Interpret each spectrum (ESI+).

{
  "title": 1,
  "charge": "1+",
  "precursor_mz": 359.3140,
  "peak_list": [[81.0657, 13.89], [85.1003, 13.89, "C6H13+"], [95.0850, 20.04, "C7H11+"], [97.1009, 28.98, "C7H13+"], [99.1150, 7.54], [109.1008, 13.89, "C8H13+"], [125.1300, 8.93], [127.1477, 9.12, "C9H19+"], [153.1653, 10.91], [155.1776, 9.72], [249.2564, 11.11, "C18H33+"], [265.2524, 15.48, "C18H33O+ (loss of C3H10O3)"], [267.2677, 100.00, "C18H35O+ (loss of C3H8O3)"], [268.2719, 27.98], [285.2877, 10.12], [341.3042, 86.72, "C21H41O3+ (loss of H2O)"], [342.3072, 18.85], [343.3046, 10.91]]
}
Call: The ion is C21H43O4+. Retention time: 10.6 min.

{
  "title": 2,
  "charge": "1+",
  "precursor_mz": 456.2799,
  "peak_list": [[86.0969, 29.13, "C5H12N+"], [110.0707, 13.09, "C5H8N3+"], [120.0802, 21.97, "C8H10N+"], [132.1015, 16.96, "C6H14NO2+"], [136.0757, 23.86, "C8H10NO+"], [141.1033, 12.60], [187.1067, 15.06, "C8H15N2O3+"], [200.1405, 18.27], [201.1234, 12.26, "C9H17N2O3+"], [215.1408, 11.85, "C13H17N3+•"], [229.1544, 100.00, "C11H21N2O3+"], [231.1670, 14.40], [237.1259, 22.14, "C15H15N3+•"], [328.1807, 12.35], [341.2205, 16.14], [453.7380, 15.55], [454.2430, 21.40], [456.2829, 15.48, "C21H38N5O6+ (precursor)"]]
}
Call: Ion C21H38N5O6+, likely [M+H]+ of C21H37N5O6; structure open. Retention time: 2.9 min.

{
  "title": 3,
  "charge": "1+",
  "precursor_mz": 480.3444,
  "peak_list": [[86.0958, 2.79, "C5H12N+"], [104.1063, 24.68, "C5H14NO+"], [105.1088, 1.11], [124.9994, 8.88, "C2H6O4P+"], [166.0625, 1.65, "C5H13NO3P+"], [181.0252, 3.50, "C5H10O5P+"], [184.0735, 18.52, "C5H15NO4P+"], [185.0774, 0.88], [240.0997, 3.90, "C8H19NO5P+"], [339.2892, 1.39, "C21H39O3+"], [478.2972, 0.55], [480.3442, 100.00, "C24H51NO6P+ (precursor)"]]
}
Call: Ion C24H51NO6P+, likely [M+H]+ of C24H50NO6P; structure open. Class: Glycerophospholipids. Retention time: 7.8 min.

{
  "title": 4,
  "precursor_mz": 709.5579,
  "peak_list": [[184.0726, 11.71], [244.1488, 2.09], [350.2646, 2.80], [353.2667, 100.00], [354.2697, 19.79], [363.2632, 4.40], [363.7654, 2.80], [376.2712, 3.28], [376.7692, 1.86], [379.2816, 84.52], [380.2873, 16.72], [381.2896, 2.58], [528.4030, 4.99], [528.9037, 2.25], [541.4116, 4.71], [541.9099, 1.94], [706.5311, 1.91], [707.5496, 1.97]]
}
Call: Unassigned. Retention time: 9.7 min.

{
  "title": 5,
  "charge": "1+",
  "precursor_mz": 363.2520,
  "peak_list": [[121.1009, 6.82, "C9H13+"], [133.0996, 7.34], [145.1010, 7.95, "C11H13+"], [159.1177, 19.34], [161.1330, 5.04, "C12H17+"], [171.1164, 5.08, "C13H15+"], [175.1484, 5.25, "C13H19+"], [251.1778, 5.21], [253.1943, 19.41, "C19H25+"], [271.2063, 15.56, "C19H27O+ (loss of C3H8O3)"], [281.2253, 5.62, "C21H29+ (loss of CH6O4)"], [299.2366, 10.35, "C21H31O+ (loss of CH2O2 + H2O)"], [309.2260, 10.08], [327.2319, 75.54, "C22H31O2+ (loss of 2 H2O)"], [328.2369, 15.56], [345.2417, 100.00, "C22H33O3+ (loss of H2O)"], [346.2469, 22.86], [363.2519, 84.96, "C22H35O4+ (precursor)"]]
}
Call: Ion C22H35O4+, likely [M+H]+ of C22H34O4; structure open. Class: Steroids and steroid derivatives. Retention time: 4.4 min.
Chance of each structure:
  CC1C(=O)OC2CC3C4CCC5CC(O)C(O)CC5(C)C4CCC3(C)C21 as [M+H]+: 7%
  Dinorhyocholic acid, CC(C(=O)O)C1CCC2C3C(O)C(O)C4CC(O)CCC4(C)C3CCC12C as [M+H-H2O]+: 7%
  something else: 86%

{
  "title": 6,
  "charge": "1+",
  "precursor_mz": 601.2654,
  "peak_list": [[183.0913, 3.39], [202.1196, 3.02], [212.0998, 3.39], [212.1327, 4.74], [225.1010, 5.48, "C14H13N2O+"], [227.1138, 2.77], [240.1281, 4.13], [241.1322, 2.96], [243.1129, 7.51, "C14H15N2O2+"], [271.1396, 9.36, "C11H19N4O4+"], [285.1210, 16.81, "C13H19NO6+•"], [299.1391, 100.00, "C17H19N2O3+"], [300.1429, 34.42], [301.1544, 7.14, "C17H21N2O3+"], [303.1319, 21.36, "C13H21NO7+•"], [565.2004, 2.89], [599.4095, 3.51], [601.2697, 13.73, "C33H37N4O7+ (precursor)"]]
}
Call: Ion C33H37N4O7+, likely [M+H]+ of C33H36N4O7; structure open. Class: Tetrapyrroles and derivatives. Retention time: 5.5 min.

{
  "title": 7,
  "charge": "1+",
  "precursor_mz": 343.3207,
  "peak_list": [[75.0442, 20.69, "C3H7O2+"], [83.0838, 53.86], [85.0995, 24.57], [93.0550, 82.76, "C3H9O3+"], [97.1003, 100.00, "C7H13+"], [107.0856, 13.79, "C8H11+"], [109.1000, 20.69], [111.1162, 64.65, "C8H15+"], [115.0531, 12.93], [123.1146, 26.29], [125.1324, 59.03, "C9H17+"], [135.1195, 14.66], [139.1485, 35.77, "C10H19+"], [153.1678, 19.40], [167.1806, 29.32], [200.1293, 16.81], [251.2816, 17.68], [331.2115, 15.94]]
}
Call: The ion is C21H43O3+. Retention time: 10.3 min.

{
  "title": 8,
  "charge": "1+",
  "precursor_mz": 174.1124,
  "peak_list": [[85.0644, 5.24], [85.1029, 5.73], [86.0964, 77.25, "C5H12N+ (loss of C3H4O3)"], [87.0979, 8.18], [103.1058, 4.09], [128.1066, 71.53, "C7H14NO+ (loss of CH2O2)"], [129.1138, 1.80], [132.0010, 2.62], [132.1009, 100.00, "C6H14NO2+ (loss of C2H2O)"], [133.0991, 6.87], [137.0545, 2.62], [150.0146, 5.73], [155.0717, 3.27], [156.1032, 19.31], [158.0979, 3.76], [167.9695, 3.44], [170.1030, 3.44], [174.1110, 42.55, "C8H16NO3+ (precursor)"]]
}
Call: [M+H]+ of N-acetyl-l-leucine (C8H15NO3); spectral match. CC(=O)NC(CC(C)C)C(=O)O Stereochemistry is not determined. Compound class: Organic acids and derivatives > Carboxylic acids and derivatives. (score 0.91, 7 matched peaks). Retention time: 2.4 min.

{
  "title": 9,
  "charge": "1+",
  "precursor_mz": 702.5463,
  "peak_list": [[184.0733, 100.00, "C5H15NO4P+"], [185.0763, 4.06], [186.0770, 2.91], [279.2670, 3.38], [293.2852, 2.78], [312.2677, 2.51], [313.2509, 4.61, "C22H33O+"], [313.2793, 3.66], [314.2854, 4.67], [337.2899, 2.51], [339.2877, 15.44, "C21H39O3+"], [340.2933, 7.45], [364.2617, 5.62], [390.2796, 2.91], [462.2968, 4.53, "C23H45NO6P+"], [561.5209, 4.94], [562.5164, 2.51], [702.5511, 24.78]]
}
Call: The ion is C39H77NO7P+. Class: Glycerophospholipids. Retention time: 11.5 min.

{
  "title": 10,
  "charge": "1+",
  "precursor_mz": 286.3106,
  "peak_list": [[99.1175, 11.57, "C7H15+"], [113.1318, 13.88, "C8H17+"], [127.1484, 6.68, "C9H19+"], [199.1247, 4.88], [214.0990, 4.37], [257.2360, 4.11], [261.8981, 5.14], [276.1341, 5.65], [284.2931, 4.37], [286.3117, 100.00, "C18H40NO+ (precursor)"]]
}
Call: The ion is C18H40NO+. Retention time: 10.9 min.

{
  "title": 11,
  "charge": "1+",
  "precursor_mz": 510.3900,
  "peak_list": [[86.0961, 4.64, "C5H12N+"], [98.9832, 1.04], [104.1066, 45.70, "C5H14NO+"], [105.1102, 2.43], [106.0465, 0.89], [124.9991, 7.43, "C2H6O4P+"], [147.1141, 0.97], [184.0420, 0.82], [184.0730, 21.70, "C5H15NO4P+"], [185.0772, 1.73], [302.2954, 0.78], [338.3005, 1.24], [348.2123, 0.98], [348.2478, 1.34], [403.1483, 0.82], [507.3588, 0.91], [508.3741, 8.12], [510.3916, 100.00, "C26H57NO6P+ (precursor)"]]
}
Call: Tentative: LPC O-18:0 (C26H56NO6P, [M+H]+). Belongs to ether lysophosphatidylcholine. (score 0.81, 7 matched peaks). Retention time: 8.6 min.

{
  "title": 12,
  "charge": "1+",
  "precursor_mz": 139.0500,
  "peak_list": [[84.0800, 0.79], [93.0448, 1.06, "C5H5N2+ (loss of CH2O2)"], [95.0597, 2.42, "C5H7N2+ (loss of CO2)"], [120.0387, 0.68], [121.0398, 25.05, "C6H5N2O+ (loss of H2O)"], [122.0417, 0.70], [139.0498, 100.00, "C6H7N2O2+ (precursor)"]]
}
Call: C6H6N2O2, seen as [M+H]+; assigned to Urocanic acid, O=C(O)C=Cc1cnc[nH]1. Class: Azoles. Retention time: 0.3 min.
Chance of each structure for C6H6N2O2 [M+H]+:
  Urocanic acid, O=C(O)C=Cc1cnc[nH]1: 90%
  2-(1H-pyrimidin-6-ylidene)acetic acid, O=C(O)C=C1C=CN=CN1: 4%
  something else: 6%

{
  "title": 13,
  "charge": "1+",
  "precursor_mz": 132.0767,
  "peak_list": [[86.0959, 15.00], [90.0543, 16.80, "C3H8NO2+ (loss of CH2N2)"], [114.0653, 0.83, "C4H8N3O+ (loss of H2O)"], [132.0768, 100.00, "C4H10N3O2+ (precursor)"]]
}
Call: C4H9N3O2, seen as [M+H]+; assigned to Creatine, CN(CC(=O)O)C(=N)N. Class: Carboxylic acids and derivatives. Retention time: 0.3 min.
Chance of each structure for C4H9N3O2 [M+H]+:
  Creatine, CN(CC(=O)O)C(=N)N: 92%
  something else: 8%

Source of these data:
Organism or sample type: Mus musculus
MS platform: maXis
Preparation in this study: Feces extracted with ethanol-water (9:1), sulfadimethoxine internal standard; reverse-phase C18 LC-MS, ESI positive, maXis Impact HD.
This injection: time: 11 months; strain: C57Bl/6; extract: ethanol-water (9:1); method: reverse phase C18, ESI positive, maXis Impact HD; health: HCC; antibiotics: none; treatment: high-fat diet; material: feces
Dataset: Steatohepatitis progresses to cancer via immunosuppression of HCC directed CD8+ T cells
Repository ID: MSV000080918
